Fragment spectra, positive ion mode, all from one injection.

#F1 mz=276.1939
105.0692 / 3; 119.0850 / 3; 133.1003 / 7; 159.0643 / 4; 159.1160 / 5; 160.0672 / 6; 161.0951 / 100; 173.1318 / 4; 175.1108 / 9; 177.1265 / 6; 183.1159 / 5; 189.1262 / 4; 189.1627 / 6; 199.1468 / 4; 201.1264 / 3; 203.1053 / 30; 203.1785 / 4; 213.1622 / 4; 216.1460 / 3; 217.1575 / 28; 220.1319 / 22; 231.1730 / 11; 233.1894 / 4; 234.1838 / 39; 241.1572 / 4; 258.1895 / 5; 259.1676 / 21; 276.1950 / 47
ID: Ion formula C17H26NO2+; adduct and structure open. (p = 0.98). Observed at 9.7 min.
Annotated peaks: 133.1003 = C10H13+ (loss of C7H13NO2); 159.1160 = C12H15+ (loss of C5H11NO2); 161.0951 = C11H13O+ (loss of C6H13NO); 175.1108 = C12H15O+ (loss of C5H11NO); 177.1265 = C12H17O+ (loss of C5H9NO); 183.1159 = C14H15+ (loss of C3H11NO2); 189.1627 = C14H21+ (loss of C3H5NO2); 199.1468 = C15H19+ (loss of C2H7NO2); 203.1053 = C13H15O2+ (loss of C4H11N); 213.1622 = C16H21+ (loss of CH5NO2); 217.1575 = C15H21O+ (loss of C2H5NO); 220.1319 = C13H18NO2+ (loss of C4H8); 231.1730 = C16H23O+ (loss of CH3NO); 234.1838 = C15H24NO+ (loss of C2H2O); 259.1676 = C17H23O2+ (loss of NH3); 276.1950 = C17H26NO2+ precursor

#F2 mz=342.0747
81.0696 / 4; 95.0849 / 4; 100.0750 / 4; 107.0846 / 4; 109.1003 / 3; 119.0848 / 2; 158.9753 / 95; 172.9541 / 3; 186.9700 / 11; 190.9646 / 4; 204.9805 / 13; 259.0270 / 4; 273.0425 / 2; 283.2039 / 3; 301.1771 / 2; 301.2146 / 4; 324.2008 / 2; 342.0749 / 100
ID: Tentative: Propiconazole (C15H17Cl2N3O2, [M+H]+), c1c(Cl)ccc(C2(Cn3cncn3)OCC(CCC)O2)c1Cl, or a close isomer. Belongs to Benzene and substituted derivatives. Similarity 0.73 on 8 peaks. Observed at 9.8 min.
Annotated peaks: 158.9753 = C7H5Cl2+ (loss of C8H13N3O2); 172.9541 = C7H3Cl2O+ (loss of C8H15N3O); 186.9700 = C8H5Cl2O+ (loss of C7H13N3O); 190.9646 = C7H5Cl2O2+ (loss of C8H13N3); 204.9805 = C8H7Cl2O2+ (loss of C7H11N3); 259.0270 = C12H13Cl2O2+ (loss of C3H5N3); 273.0425 = C13H15Cl2O2+ (loss of C2H3N3); 342.0749 = C15H18Cl2N3O2+ precursor

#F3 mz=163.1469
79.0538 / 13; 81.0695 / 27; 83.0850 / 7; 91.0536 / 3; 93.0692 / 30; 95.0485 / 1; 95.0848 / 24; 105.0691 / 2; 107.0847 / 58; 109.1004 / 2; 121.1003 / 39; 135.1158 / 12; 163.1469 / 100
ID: Ion formula C12H19+; adduct and structure open. Possibly formed in the source. (p = 1.00). Observed at 9.8 min.
Annotated peaks: 79.0538 = C6H7+ (loss of C6H12); 81.0695 = C6H9+ (loss of C6H10); 83.0850 = C6H11+ (loss of C6H8); 91.0536 = C7H7+ (loss of C5H12); 93.0692 = C7H9+ (loss of C5H10); 95.0848 = C7H11+ (loss of C5H8); 107.0847 = C8H11+ (loss of C4H8); 121.1003 = C9H13+ (loss of C3H6); 135.1158 = C10H15+ (loss of C2H4); 163.1469 = C12H19+ precursor

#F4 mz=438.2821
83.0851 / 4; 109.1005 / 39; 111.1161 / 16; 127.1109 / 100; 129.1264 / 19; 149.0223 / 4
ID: Best ion formula, uncertain: C24H40NO6+. (p = 0.85). Observed at 9.9 min.
Annotated peaks: 83.0851 = C6H11+; 109.1005 = C8H13+; 111.1161 = C8H15+; 127.1109 = C8H15O+; 129.1264 = C8H17O+

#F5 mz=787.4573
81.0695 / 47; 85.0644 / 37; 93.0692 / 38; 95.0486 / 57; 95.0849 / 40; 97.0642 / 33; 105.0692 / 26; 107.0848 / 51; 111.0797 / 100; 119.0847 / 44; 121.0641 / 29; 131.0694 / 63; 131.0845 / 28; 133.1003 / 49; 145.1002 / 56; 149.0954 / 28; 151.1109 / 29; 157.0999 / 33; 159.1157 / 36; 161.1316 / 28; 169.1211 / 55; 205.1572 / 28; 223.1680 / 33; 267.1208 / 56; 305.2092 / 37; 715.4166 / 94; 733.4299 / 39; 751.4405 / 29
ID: Ion formula C44H67O12+; adduct and structure open. Likely class: Organooxygen compounds. (p = 1.00). Observed at 9.8 min.
Candidates, with the chance of each: 0.30 Okadaic acid, C=C1C(O)C2OC3(CCC(C=CC(C)C4CC(C)=CC5(OC(CC(C)(O)C(=O)O)CCC5O)O4)O3)CCC2OC1C(O)CC(C)C1OC2(CCCCO2)CCC1C as [M+H-H2O]+; 0.05 C=C1C(O)C2OC3(CCC(C=CC(C)C4CC(C)=CC5(OC(CC(C)C(=O)O)CCC5=O)O4)O3)CCC2OC1C(O)CC(C)C1OC2(CCCCO2)CCC1C as [M+H]+ (in silico); 0.04 C=C1C(O)C2OC3(CCC(C=CC(C)C4CC(C)=CC5(CCC(O)C(CC(C)(O)C(=O)O)O5)O4)O3)CCC2OC1C(O)CC(C)C1OC2(CCCCO2)CCC1C as [M+H-H2O]+; 0.61 not listed
Annotated peaks: 81.0695 = C6H9+; 85.0644 = C5H9O+; 93.0692 = C7H9+; 95.0486 = C6H7O+; 95.0849 = C7H11+; 97.0642 = C6H9O+; 105.0692 = C8H9+; 107.0848 = C8H11+; 111.0797 = C7H11O+; 119.0847 = C9H11+; 121.0641 = C8H9O+; 131.0694 = C6H11O3+; 131.0845 = C10H11+; 133.1003 = C10H13+; 145.1002 = C11H13+; 149.0954 = C10H13O+; 151.1109 = C10H15O+; 157.0999 = C12H13+; 159.1157 = C12H15+; 161.1316 = C12H17+; 169.1211 = C10H17O2+; 205.1572 = C14H21O+; 223.1680 = C14H23O2+; 267.1208 = C14H19O5+; 305.2092 = C19H29O3+; 715.4166 = C44H59O8+ (loss of H8O4)

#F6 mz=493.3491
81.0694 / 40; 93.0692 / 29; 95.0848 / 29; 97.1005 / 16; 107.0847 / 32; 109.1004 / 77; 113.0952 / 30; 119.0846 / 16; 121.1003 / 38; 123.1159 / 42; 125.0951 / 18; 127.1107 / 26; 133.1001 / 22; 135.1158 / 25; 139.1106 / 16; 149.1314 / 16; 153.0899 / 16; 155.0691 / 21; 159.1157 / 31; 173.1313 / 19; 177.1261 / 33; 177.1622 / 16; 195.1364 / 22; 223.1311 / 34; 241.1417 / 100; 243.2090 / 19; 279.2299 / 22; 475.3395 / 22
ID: The ion is best explained as C29H49O6+. Observed at 9.8 min.
Annotated peaks: 81.0694 = C6H9+; 93.0692 = C7H9+; 95.0848 = C7H11+; 97.1005 = C7H13+; 107.0847 = C8H11+; 109.1004 = C8H13+; 113.0952 = C7H13O+; 119.0846 = C9H11+; 121.1003 = C9H13+; 123.1159 = C9H15+; 125.0951 = C8H13O+; 127.1107 = C8H15O+; 133.1001 = C10H13+; 135.1158 = C10H15+; 139.1106 = C9H15O+; 149.1314 = C11H17+; 153.0899 = C9H13O2+; 155.0691 = C8H11O3+; 159.1157 = C12H15+; 173.1313 = C13H17+; 177.1261 = C12H17O+; 177.1622 = C13H21+; 195.1364 = C12H19O2+; 223.1311 = C13H19O3+; 241.1417 = C13H21O4+; 243.2090 = C18H27+; 279.2299 = C18H31O2+; 475.3395 = C29H47O5+ (loss of H2O)

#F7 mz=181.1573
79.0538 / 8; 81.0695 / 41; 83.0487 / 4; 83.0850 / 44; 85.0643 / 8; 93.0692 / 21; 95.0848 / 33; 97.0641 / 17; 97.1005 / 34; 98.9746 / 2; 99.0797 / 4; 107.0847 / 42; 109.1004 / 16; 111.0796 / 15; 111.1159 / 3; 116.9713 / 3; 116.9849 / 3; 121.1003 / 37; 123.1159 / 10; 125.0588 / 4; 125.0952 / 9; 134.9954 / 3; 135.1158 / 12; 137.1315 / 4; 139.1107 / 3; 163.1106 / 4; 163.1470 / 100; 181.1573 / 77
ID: Ion formula C12H21O+; adduct and structure open. (p = 1.00). Observed at 9.8 min.
Annotated peaks: 79.0538 = C6H7+ (loss of C6H14O); 81.0695 = C6H9+ (loss of C6H12O); 83.0487 = C5H7O+ (loss of C7H14); 83.0850 = C6H11+ (loss of C6H10O); 85.0643 = C5H9O+ (loss of C7H12); 93.0692 = C7H9+ (loss of C5H12O); 95.0848 = C7H11+ (loss of C5H10O); 97.0641 = C6H9O+ (loss of C6H12); 97.1005 = C7H13+ (loss of C5H8O); 107.0847 = C8H11+ (loss of C4H10O); 109.1004 = C8H13+ (loss of C4H8O); 111.0796 = C7H11O+ (loss of C5H10); 121.1003 = C9H13+ (loss of C3H8O); 123.1159 = C9H15+ (loss of C3H6O); 125.0952 = C8H13O+ (loss of C4H8); 135.1158 = C10H15+ (loss of C2H6O); 163.1470 = C12H19+ (loss of H2O); 181.1573 = C12H21O+ precursor

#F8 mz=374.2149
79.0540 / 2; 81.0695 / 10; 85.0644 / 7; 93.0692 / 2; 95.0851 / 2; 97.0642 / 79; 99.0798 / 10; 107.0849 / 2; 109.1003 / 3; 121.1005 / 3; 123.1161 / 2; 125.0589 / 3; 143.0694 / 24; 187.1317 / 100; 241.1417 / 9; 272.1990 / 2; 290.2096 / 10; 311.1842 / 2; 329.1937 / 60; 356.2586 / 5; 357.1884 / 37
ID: C18H32NO7+; most likely C18H28O7 as [M+NH4]+. No structure assigned. (p = 0.75). Observed at 9.6 min.
Annotated peaks: 81.0695 = C6H9+; 85.0644 = C5H9O+; 97.0642 = C6H9O+; 99.0798 = C6H11O+; 143.0694 = C7H11O3+; 187.1317 = C10H19O3+ (loss of C8H13NO4); 241.1417 = C13H21O4+ (loss of C5H11NO3); 329.1937 = C17H29O6+ (loss of CH3NO); 357.1884 = C18H29O7+ (loss of NH3)

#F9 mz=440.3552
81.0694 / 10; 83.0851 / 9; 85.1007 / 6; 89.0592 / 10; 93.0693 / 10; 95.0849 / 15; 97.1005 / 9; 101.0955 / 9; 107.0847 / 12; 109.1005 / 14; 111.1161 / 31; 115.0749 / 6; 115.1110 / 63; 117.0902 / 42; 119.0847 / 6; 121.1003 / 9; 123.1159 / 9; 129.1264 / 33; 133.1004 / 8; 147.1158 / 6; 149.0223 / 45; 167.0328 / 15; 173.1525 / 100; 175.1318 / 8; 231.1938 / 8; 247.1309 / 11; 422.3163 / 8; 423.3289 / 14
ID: C22H50NO7+; most likely C22H46O7 as [M+NH4]+. No structure assigned. Likely class: Organooxygen compounds. (p = 0.95). Observed at 9.9 min.
Candidates for C22H46O7 [M+NH4]+, with the chance of each: 0.24 CCCCOCC(C)OCC(C)OCC(C)OCC(C)OCC(C)OCC(C)O; 0.07 CCCCOC(C)COC(C)COC(C)COC(C)COC(C)COC(C)CO; 0.69 not listed
Annotated peaks: 81.0694 = C6H9+; 83.0851 = C6H11+; 85.1007 = C6H13+; 89.0592 = C4H9O2+; 93.0693 = C7H9+; 95.0849 = C7H11+; 97.1005 = C7H13+; 101.0955 = C6H13O+; 107.0847 = C8H11+; 109.1005 = C8H13+; 111.1161 = C8H15+; 115.0749 = C6H11O2+; 115.1110 = C7H15O+; 117.0902 = C6H13O2+; 119.0847 = C9H11+; 121.1003 = C9H13+; 123.1159 = C9H15+; 129.1264 = C8H17O+; 133.1004 = C10H13+; 147.1158 = C11H15+; 173.1525 = C10H21O2+; 175.1318 = C9H19O3+; 231.1938 = C13H27O3+; 423.3289 = C22H47O7+ (loss of NH3)

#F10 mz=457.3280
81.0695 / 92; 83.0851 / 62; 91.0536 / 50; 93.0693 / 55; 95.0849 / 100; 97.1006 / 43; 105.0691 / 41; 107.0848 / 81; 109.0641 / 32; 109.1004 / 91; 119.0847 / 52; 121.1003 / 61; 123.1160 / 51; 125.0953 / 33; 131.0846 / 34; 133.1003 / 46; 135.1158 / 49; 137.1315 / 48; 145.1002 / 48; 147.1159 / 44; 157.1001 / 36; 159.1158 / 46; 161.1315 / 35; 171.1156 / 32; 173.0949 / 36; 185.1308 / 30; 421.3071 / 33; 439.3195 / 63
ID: Ion formula C29H45O4+; adduct and structure open. (p = 0.99). Observed at 9.9 min.
Annotated peaks: 81.0695 = C6H9+; 83.0851 = C6H11+; 91.0536 = C7H7+; 93.0693 = C7H9+; 95.0849 = C7H11+; 97.1006 = C7H13+; 105.0691 = C8H9+; 107.0848 = C8H11+; 109.0641 = C7H9O+; 109.1004 = C8H13+; 119.0847 = C9H11+; 121.1003 = C9H13+; 123.1160 = C9H15+; 125.0953 = C8H13O+; 131.0846 = C10H11+; 133.1003 = C10H13+; 135.1158 = C10H15+; 137.1315 = C10H17+; 145.1002 = C11H13+; 147.1159 = C11H15+; 157.1001 = C12H13+; 159.1158 = C12H15+; 161.1315 = C12H17+; 171.1156 = C13H15+; 173.0949 = C12H13O+; 185.1308 = C14H17+; 421.3071 = C29H41O2+ (loss of 2 H2O)

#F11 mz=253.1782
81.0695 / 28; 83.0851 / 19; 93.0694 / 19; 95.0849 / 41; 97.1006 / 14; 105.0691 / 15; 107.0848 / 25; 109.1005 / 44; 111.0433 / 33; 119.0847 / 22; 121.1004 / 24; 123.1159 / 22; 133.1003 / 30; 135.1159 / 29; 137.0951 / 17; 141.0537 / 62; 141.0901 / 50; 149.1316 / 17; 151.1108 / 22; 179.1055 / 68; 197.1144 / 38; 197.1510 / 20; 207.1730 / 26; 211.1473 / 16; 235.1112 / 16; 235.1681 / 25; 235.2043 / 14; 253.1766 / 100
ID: Unassigned. Observed at 9.6 min.

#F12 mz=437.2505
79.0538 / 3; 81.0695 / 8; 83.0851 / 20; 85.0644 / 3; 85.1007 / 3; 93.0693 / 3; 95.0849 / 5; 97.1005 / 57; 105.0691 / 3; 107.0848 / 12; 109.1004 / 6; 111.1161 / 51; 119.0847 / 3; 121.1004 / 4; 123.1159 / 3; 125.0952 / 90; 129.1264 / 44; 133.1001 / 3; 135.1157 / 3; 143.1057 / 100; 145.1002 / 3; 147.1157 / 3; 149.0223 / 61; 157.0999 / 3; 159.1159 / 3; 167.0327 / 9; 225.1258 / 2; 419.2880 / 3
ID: C24H37O7+; most likely C24H36O7 as [M+H]+. No structure assigned. (p = 0.90). Observed at 9.6 min.
Annotated peaks: 81.0695 = C6H9+; 83.0851 = C6H11+; 95.0849 = C7H11+; 97.1005 = C7H13+; 107.0848 = C8H11+; 109.1004 = C8H13+; 111.1161 = C8H15+; 121.1004 = C9H13+; 125.0952 = C8H13O+; 129.1264 = C8H17O+; 143.1057 = C8H15O2+; 149.0223 = C8H5O3+; 167.0327 = C8H7O4+

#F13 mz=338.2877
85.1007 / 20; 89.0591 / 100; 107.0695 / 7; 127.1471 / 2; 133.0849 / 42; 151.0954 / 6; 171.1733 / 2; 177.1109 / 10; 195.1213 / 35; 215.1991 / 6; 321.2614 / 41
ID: C17H40NO5+; most likely C17H36O5 as [M+NH4]+. No structure assigned. Likely class: Organooxygen compounds. (p = 1.00). Observed at 9.8 min.
Candidates for C17H36O5 [M+NH4]+, with the chance of each: 0.34 2-[2-[2-(2-nonoxyethoxy)ethoxy]ethoxy]ethanol, CCCCCCCCCOCCOCCOCCOCCO; 0.06 2-[2-[2-[2-(7-methyloctoxy)ethoxy]ethoxy]ethoxy]ethanol, CC(C)CCCCCCOCCOCCOCCOCCO; 0.60 not listed
Annotated peaks: 85.1007 = C6H13+; 107.0695 = C4H11O3+; 151.0954 = C6H15O4+ (loss of C11H25NO); 195.1213 = C8H19O5+ (loss of C9H21N); 321.2614 = C17H37O5+ (loss of NH3)

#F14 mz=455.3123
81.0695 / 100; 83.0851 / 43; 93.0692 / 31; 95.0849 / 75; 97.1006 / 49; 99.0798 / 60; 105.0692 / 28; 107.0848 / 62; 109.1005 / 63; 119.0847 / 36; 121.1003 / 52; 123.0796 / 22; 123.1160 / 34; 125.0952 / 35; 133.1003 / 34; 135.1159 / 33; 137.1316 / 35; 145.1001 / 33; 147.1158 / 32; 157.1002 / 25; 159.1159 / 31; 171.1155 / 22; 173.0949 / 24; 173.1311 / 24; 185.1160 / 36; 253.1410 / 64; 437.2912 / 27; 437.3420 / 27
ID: Ion formula C29H43O4+; adduct and structure open. (p = 0.95). Observed at 9.8 min.
Annotated peaks: 81.0695 = C6H9+; 83.0851 = C6H11+; 93.0692 = C7H9+; 95.0849 = C7H11+; 97.1006 = C7H13+; 99.0798 = C6H11O+; 105.0692 = C8H9+; 107.0848 = C8H11+; 109.1005 = C8H13+; 119.0847 = C9H11+; 121.1003 = C9H13+; 123.0796 = C8H11O+; 123.1160 = C9H15+; 125.0952 = C8H13O+; 133.1003 = C10H13+; 135.1159 = C10H15+; 137.1316 = C10H17+; 145.1001 = C11H13+; 147.1158 = C11H15+; 157.1002 = C12H13+; 159.1159 = C12H15+; 171.1155 = C13H15+; 173.0949 = C12H13O+; 173.1311 = C13H17+; 185.1160 = C10H17O3+; 253.1410 = C14H21O4+

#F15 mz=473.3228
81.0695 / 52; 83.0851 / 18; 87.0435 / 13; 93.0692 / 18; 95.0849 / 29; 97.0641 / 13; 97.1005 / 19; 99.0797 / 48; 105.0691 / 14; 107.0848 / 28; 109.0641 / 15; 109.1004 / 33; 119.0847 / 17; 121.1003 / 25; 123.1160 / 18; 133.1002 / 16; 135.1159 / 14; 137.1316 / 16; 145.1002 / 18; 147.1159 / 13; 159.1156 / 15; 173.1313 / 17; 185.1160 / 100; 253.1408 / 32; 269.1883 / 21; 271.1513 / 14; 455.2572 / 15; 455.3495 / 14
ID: Ion formula C29H45O5+; adduct and structure open. (p = 0.98). Observed at 9.8 min.
Annotated peaks: 81.0695 = C6H9+; 83.0851 = C6H11+; 87.0435 = C4H7O2+; 93.0692 = C7H9+; 95.0849 = C7H11+; 97.0641 = C6H9O+; 97.1005 = C7H13+; 99.0797 = C6H11O+; 105.0691 = C8H9+; 107.0848 = C8H11+; 109.0641 = C7H9O+; 109.1004 = C8H13+; 119.0847 = C9H11+; 121.1003 = C9H13+; 123.1160 = C9H15+; 133.1002 = C10H13+; 135.1159 = C10H15+; 137.1316 = C10H17+; 145.1002 = C11H13+; 147.1159 = C11H15+; 159.1156 = C12H15+; 173.1313 = C13H17+; 185.1160 = C10H17O3+; 253.1408 = C14H21O4+; 269.1883 = C19H25O+; 271.1513 = C14H23O5+

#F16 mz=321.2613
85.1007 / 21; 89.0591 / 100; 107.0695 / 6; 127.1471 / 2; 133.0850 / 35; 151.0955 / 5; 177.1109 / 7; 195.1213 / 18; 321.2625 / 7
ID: Ion formula C17H37O5+; adduct and structure open. Likely class: Organooxygen compounds. (p = 1.00) Co-elutes with F13, which gives this ion as a fragment: possibly formed in the source. Observed at 9.8 min.
Annotated peaks: 85.1007 = C6H13+; 107.0695 = C4H11O3+; 151.0955 = C6H15O4+ (loss of C11H22O); 195.1213 = C8H19O5+ (loss of C9H18); 321.2625 = C17H37O5+ precursor

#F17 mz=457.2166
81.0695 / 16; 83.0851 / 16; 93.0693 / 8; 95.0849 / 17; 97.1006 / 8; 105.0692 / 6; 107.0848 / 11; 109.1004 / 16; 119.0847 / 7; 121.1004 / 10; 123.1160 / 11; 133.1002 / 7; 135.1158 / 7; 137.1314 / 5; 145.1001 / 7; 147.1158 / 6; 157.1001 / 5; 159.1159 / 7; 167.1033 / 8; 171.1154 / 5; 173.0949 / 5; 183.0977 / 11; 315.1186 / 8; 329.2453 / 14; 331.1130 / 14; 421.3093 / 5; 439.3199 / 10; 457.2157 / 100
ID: C24H34NaO7+; most likely C24H34O7 as [M+Na]+. No structure assigned. (p = 0.94). Observed at 9.8 min.
Annotated peaks: 81.0695 = C6H9+; 83.0851 = C6H11+; 93.0693 = C7H9+; 95.0849 = C7H11+; 97.1006 = C7H13+; 105.0692 = C8H9+; 107.0848 = C8H11+; 109.1004 = C8H13+; 119.0847 = C9H11+; 121.1004 = C9H13+; 123.1160 = C9H15+; 133.1002 = C10H13+; 135.1158 = C10H15+; 137.1314 = C10H17+; 145.1001 = C11H13+; 147.1158 = C11H15+; 157.1001 = C12H13+; 159.1159 = C12H15+; 167.1033 = C8H16NaO2+; 171.1154 = C13H15+; 173.0949 = C12H13O+; 183.0977 = C8H16NaO3+; 315.1186 = C16H20NaO5+ (loss of C8H14O2); 329.2453 = C22H33O2+ (loss of C2HNaO5); 331.1130 = C16H20NaO6+ (loss of C8H14O); 457.2157 = C24H34NaO7+ precursor

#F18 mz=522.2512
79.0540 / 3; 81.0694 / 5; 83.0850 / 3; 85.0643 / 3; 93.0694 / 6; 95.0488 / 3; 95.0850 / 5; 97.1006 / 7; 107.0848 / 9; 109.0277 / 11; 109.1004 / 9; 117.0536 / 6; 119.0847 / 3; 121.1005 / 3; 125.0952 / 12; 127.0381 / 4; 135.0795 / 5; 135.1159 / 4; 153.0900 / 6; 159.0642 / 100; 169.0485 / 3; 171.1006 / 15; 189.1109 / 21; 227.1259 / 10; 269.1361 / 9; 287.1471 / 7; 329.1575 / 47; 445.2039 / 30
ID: C23H40NO12+; most likely C23H36O12 as [M+NH4]+. No structure assigned. Likely class: Carboxylic acids and derivatives. (p = 1.00). Observed at 9.6 min.
Annotated peaks: 81.0694 = C6H9+; 93.0694 = C7H9+; 95.0850 = C7H11+; 97.1006 = C7H13+; 107.0848 = C8H11+; 109.0277 = C6H5O2+; 109.1004 = C8H13+; 117.0536 = C5H9O3+; 125.0952 = C8H13O+; 135.0795 = C9H11O+; 135.1159 = C10H15+; 153.0900 = C9H13O2+; 159.0642 = C7H11O4+; 171.1006 = C9H15O3+; 189.1109 = C9H17O4+; 227.1259 = C12H19O4+; 269.1361 = C14H21O5+; 287.1471 = C14H23O6+; 329.1575 = C16H25O7+ (loss of C7H15NO5); 445.2039 = C21H33O10+ (loss of C2H7NO2)

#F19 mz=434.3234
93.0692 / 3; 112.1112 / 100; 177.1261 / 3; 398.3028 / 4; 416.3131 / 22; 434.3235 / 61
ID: Ion formula C26H44NO4+; adduct and structure open. Likely class: Steroids and steroid derivatives. (p = 1.00). Observed at 9.9 min.
Annotated peaks: 112.1112 = C7H14N+; 416.3131 = C26H42NO3+ (loss of H2O); 434.3235 = C26H44NO4+ precursor

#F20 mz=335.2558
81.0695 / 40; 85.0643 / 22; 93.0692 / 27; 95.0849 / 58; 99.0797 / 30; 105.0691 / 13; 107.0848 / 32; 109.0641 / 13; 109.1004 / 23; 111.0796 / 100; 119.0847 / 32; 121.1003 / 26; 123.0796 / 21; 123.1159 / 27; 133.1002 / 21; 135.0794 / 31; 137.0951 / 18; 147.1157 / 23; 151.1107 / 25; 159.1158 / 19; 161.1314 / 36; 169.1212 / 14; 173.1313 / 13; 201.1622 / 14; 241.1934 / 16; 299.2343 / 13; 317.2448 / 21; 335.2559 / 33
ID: Ion formula C21H35O3+; adduct and structure open. Possibly formed in the source. (p = 1.00). Observed at 9.9 min.
Annotated peaks: 81.0695 = C6H9+; 85.0643 = C5H9O+; 93.0692 = C7H9+; 95.0849 = C7H11+; 99.0797 = C6H11O+; 105.0691 = C8H9+; 107.0848 = C8H11+; 109.0641 = C7H9O+; 109.1004 = C8H13+; 111.0796 = C7H11O+; 119.0847 = C9H11+; 121.1003 = C9H13+; 123.0796 = C8H11O+; 123.1159 = C9H15+; 133.1002 = C10H13+; 135.0794 = C9H11O+; 137.0951 = C9H13O+ (loss of C12H22O2); 147.1157 = C11H15+ (loss of C10H20O3); 151.1107 = C10H15O+ (loss of C11H20O2); 159.1158 = C12H15+ (loss of C9H20O3); 161.1314 = C12H17+ (loss of C9H18O3); 169.1212 = C10H17O2+ (loss of C11H18O); 173.1313 = C13H17+ (loss of C8H18O3); 201.1622 = C15H21+ (loss of C6H14O3); 241.1934 = C18H25+ (loss of C3H10O3); 299.2343 = C21H31O+ (loss of 2 H2O); 317.2448 = C21H33O2+ (loss of H2O); 335.2559 = C21H35O3+ precursor

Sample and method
Source given for the study: environmental samples
Acquired on: Q Exactive
Study design: Non-targeted LC-MS/MS of seawater dissolved organic matter and sea spray aerosol from a mesocosm experiment with induced phytoplankton blooms. Samples come from three blooms and replicate mesocosm tanks (MART A, B, C), with filter, PPL and methanol blanks.
This injection: time: time point A; setting: BEAST 2018 mesocosm experiment; bloom: 2; material: sea spray aerosol
Title: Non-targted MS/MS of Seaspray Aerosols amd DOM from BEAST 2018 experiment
